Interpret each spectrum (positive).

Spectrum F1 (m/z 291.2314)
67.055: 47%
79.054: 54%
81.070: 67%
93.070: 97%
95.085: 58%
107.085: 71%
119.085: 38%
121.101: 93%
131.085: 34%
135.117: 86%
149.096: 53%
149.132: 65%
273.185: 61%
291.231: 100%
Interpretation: The ion is C19H31O2+. Observed at 266 s.

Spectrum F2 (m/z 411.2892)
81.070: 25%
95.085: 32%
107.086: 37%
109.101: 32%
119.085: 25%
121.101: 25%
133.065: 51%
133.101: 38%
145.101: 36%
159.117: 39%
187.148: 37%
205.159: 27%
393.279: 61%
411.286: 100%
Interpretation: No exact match. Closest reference: 9-acetyl-17-hydroxy-10,14-dimethyl-20-oxahexacyclo[11.9.0.0<2,10>.0<4,9>.0<14, 19>.0<19,21>]docosane, CC(=O)C12CCCCC1CC1C3CC4OC45CC(O)CCC5(C)C3CCC12C ([M+H-H2O]+ 369.2788), shifted by +42.0106 (+C2H2O). That gives C27H39O3+. The scaffold is a hypothesis. Observed at 267 s.

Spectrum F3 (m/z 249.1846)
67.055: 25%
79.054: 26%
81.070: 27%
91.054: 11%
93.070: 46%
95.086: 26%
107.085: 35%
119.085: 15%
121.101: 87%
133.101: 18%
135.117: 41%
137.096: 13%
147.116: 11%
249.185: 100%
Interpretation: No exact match. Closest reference: FA 18:3;O ([M+H-H2O]+ 277.2162), shifted by -28.0313 (-C2H4). That gives C16H25O2+. The formula is firmer than the structure. Observed at 267 s.

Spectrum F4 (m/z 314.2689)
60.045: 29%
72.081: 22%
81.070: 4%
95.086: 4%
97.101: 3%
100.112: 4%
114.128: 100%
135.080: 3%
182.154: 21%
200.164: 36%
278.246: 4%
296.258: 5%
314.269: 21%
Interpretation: The ion is C18H36NO3+. Observed at 269 s.

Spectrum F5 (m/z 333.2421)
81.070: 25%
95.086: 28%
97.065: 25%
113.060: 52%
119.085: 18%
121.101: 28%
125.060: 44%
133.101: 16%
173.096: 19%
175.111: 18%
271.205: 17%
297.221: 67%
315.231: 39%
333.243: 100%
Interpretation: Main product ions: 297.221 C21H29O+, 125.060 C7H9O2+, 113.060 C6H9O2+. Ion C21H33O3+, likely [M+H]+ of C21H32O3; structure open. Observed at 269 s.
Possible structures for C21H32O3 [M+H]+ (probability): CCC1CCC2C3CCC4=CC(=O)C(O)(O)CC4(C)C3CCC12C, p=8%; C=C1CCC(O)CC1=CC=C1CC(O)CC2(C)C1CCC2C(C)O, p=7%; CC(O)C1CCC2C3CCC4=CC(=O)CC(O)C4(C)C3CCC12C, p=6%; other, p=79%

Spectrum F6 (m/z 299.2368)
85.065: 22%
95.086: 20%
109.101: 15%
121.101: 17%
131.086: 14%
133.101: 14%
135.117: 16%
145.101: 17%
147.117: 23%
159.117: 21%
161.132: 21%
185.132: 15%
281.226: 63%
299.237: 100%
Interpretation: The precursor loses H2O (water) to 281.226. Putatively pregnenolone (C21H32O2, [M+H-H2O]+): OC1CCC2(C)C(=CCC3C2CCC2(C)C(C(C)=O)CCC32)C1. (Lipids and lipid-like molecules > Steroids and steroid derivatives). Observed at 270 s.

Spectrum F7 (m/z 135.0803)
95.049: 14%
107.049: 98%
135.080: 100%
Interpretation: The ion is C9H11O+. Class: Phenol ethers. Observed at 270 s.

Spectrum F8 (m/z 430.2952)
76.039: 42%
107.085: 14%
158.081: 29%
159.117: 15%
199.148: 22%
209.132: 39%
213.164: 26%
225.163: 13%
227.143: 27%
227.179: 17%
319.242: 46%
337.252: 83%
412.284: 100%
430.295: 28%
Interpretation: Fragments: 412.284 C26H38NO3+, 337.252 C24H33O+. Level 2: glycocholic acid | C26H43NO6 | [M+H-2H2O]+ | CC(CCC(=O)NCC(=O)O)C1CCC2C3C(O)CC4CC(O)CCC4(C)C3CC(O)C12C. (Steroids and steroid derivatives). Observed at 270 s.

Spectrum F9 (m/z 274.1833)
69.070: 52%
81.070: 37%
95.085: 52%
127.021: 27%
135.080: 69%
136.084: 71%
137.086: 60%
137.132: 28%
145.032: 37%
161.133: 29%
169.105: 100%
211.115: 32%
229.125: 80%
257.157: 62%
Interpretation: Main product ions: 229.125 C12H21O2S+, 169.105 C10H17S+, 135.080 C9H11O+. The ion is C14H28NO2S+. Observed at 271 s.

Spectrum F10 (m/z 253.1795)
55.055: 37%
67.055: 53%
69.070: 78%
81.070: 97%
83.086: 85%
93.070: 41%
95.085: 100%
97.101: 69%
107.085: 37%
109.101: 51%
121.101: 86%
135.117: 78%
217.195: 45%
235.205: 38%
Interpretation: Fragments: 97.101 C7H13+, 95.085 C7H11+, 83.086 C6H11+, 81.070 C6H9+, 69.070 C5H9+, 67.055 C5H7+. The ion is C15H25O3+. Observed at 272 s.

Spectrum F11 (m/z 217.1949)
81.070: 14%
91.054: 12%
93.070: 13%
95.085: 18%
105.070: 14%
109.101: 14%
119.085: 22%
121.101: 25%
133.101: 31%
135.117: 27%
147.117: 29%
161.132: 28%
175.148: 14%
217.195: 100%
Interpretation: The ion is C16H25+. Observed at 273 s.

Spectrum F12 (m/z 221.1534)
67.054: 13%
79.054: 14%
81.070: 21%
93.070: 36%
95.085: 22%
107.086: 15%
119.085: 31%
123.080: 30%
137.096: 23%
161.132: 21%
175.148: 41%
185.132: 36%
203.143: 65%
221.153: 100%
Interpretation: The ion is C14H21O2+. Observed at 273 s.

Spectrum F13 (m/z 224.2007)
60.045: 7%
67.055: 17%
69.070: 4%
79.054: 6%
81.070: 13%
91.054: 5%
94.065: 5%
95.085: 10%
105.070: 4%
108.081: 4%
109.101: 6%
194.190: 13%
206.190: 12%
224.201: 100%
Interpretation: The ion is C14H26NO+. Observed at 273 s.

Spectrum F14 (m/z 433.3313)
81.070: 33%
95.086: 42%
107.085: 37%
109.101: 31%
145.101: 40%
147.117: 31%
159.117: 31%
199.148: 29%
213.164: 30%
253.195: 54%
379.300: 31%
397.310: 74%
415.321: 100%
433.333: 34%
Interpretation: Fragment formulas: 415.321 C27H43O3+, 397.310 C27H41O2+, 95.086 C7H11+. The ion is C27H45O4+. Class: Steroids and steroid derivatives. Observed at 274 s.

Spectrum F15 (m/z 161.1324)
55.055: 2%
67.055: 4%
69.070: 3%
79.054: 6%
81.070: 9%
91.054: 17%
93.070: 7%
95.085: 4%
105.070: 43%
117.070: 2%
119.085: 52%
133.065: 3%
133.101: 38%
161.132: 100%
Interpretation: The ion is C12H17+. Observed at 274 s.

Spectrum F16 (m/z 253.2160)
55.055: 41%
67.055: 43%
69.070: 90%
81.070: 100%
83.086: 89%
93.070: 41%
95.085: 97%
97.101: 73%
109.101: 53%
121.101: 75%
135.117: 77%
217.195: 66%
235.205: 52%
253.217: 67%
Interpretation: Peaks explained: 217.195 C16H25+, 97.101 C7H13+, 95.085 C7H11+, 83.086 C6H11+, 81.070 C6H9+, 69.070 C5H9+. The ion is C16H29O2+. Class: Fatty Acyls. Observed at 274 s.

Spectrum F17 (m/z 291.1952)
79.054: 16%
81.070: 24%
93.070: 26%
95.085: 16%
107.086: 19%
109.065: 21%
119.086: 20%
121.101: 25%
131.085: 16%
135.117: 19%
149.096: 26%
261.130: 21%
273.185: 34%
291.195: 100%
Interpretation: Fragments: 273.185 C18H25O2+, 149.096 C10H13O+, 119.086 C9H11+, 109.065 C7H9O+, 93.070 C7H9+, 81.070 C6H9+. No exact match. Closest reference: 8-[3-oxo-2-[(E)-pent-2-enyl]cyclopenten-1-yl]octanoic acid, CCC=CCC1=C(CCCCCCCC(=O)O)CCC1=O ([M+H]+ 293.2111), shifted by -2.0157 (-H2). Ion C18H27O3+, neutral C18H26O3. The scaffold is a hypothesis. Observed at 275 s.

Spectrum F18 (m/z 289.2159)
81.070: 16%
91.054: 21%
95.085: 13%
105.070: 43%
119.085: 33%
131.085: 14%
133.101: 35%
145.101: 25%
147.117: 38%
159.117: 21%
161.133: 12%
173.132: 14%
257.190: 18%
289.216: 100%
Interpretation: Fragment formulas: 159.117 C12H15+, 145.101 C11H13+, 119.085 C9H11+, 105.070 C8H9+. The ion is C19H29O2+. Observed at 275 s.

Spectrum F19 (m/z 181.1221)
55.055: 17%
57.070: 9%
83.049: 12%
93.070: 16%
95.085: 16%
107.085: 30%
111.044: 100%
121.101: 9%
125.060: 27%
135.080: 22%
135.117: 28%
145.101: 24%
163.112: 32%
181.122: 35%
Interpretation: Ion C11H17O2+, likely [M+H]+ of C11H16O2; structure open. Observed at 276 s.

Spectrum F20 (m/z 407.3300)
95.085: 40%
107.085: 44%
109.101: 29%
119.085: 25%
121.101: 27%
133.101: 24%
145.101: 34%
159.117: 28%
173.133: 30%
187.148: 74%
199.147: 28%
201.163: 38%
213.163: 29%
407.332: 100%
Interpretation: Peaks explained: 201.163 C15H21+, 187.148 C14H19+, 107.085 C8H11+, 95.085 C7H11+. The ion is C29H43O+. Class: Prenol lipids. Observed at 277 s.

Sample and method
Source given for the study: environmental samples
Instrument: Q Exactive
Method: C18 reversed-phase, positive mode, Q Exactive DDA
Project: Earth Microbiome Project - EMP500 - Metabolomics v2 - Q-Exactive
